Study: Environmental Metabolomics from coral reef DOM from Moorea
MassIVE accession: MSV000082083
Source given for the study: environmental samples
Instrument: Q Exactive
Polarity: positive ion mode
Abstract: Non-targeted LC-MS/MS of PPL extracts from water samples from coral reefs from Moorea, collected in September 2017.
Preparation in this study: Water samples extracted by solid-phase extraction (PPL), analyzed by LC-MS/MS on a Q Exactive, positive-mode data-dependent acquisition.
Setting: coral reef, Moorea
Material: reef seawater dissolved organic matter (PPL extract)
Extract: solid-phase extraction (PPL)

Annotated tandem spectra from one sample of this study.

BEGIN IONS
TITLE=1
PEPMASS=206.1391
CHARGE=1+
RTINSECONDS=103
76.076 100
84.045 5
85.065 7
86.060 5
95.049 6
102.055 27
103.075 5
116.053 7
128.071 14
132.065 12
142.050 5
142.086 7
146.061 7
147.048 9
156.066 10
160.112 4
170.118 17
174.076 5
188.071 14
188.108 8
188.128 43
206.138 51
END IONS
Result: [M+H]+ of C9H19NO4. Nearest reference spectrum Dexpanthenol, CC(C)(CO)C(O)C(=O)NCCCO; the fit is partial, so an isomer is as likely. Belongs to Lipids and lipid-like molecules / Fatty Acyls.
Peak formulas, by exact mass: 76.076: C3H10NO+; 84.045: C4H6NO+; 85.065: C5H9O+; 86.060: C4H8NO+; 95.049: C6H7O+; 102.055: C4H8NO2+; 103.075: C5H11O2+; 170.118: C9H16NO2+ (2 H2O lost); 188.128: C9H18NO3+ (H2O lost); 206.138: C9H20NO4+ (precursor)

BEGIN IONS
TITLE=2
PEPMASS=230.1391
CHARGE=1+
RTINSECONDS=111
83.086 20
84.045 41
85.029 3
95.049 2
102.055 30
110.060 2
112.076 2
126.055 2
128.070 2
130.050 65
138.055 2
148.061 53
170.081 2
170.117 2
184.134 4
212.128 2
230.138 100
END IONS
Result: C11H19NO4, [M+H]+, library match (level 2). SMILES N(C1CCCCC1)C(CCC(=O)O)C(=O)O.
Peak formulas, by exact mass: 83.086: C6H11+ from *C1CCCCC1; 84.045: C4H6NO+; 102.055: C4H8NO2+; 130.050: C5H8NO3+; 148.061: C5H10NO4+ from *NC(CCC(=O)O)C(=O)O; 184.134: C10H18NO2+ (CH2O2 lost); 230.138: C11H20NO4+ (precursor)

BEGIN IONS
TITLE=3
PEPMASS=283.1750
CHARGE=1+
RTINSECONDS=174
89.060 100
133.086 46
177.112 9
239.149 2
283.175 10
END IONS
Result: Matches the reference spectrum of Hexaethylene glycol. Formula C12H26O7, ion [M+H]+, structure OCCOCCOCCOCCOCCOCCO. Class: Organic oxygen compounds > Organooxygen compounds.
Peak formulas, by exact mass: 89.060: C4H9O2+ from *CCOCCO; 133.086: C6H13O3+ from *CCOCCOCCO; 177.112: C8H17O4+ from *CCOCCOCCOCCO; 239.149: C10H23O6+ (C2H4O lost); 283.175: C12H27O7+ (precursor)
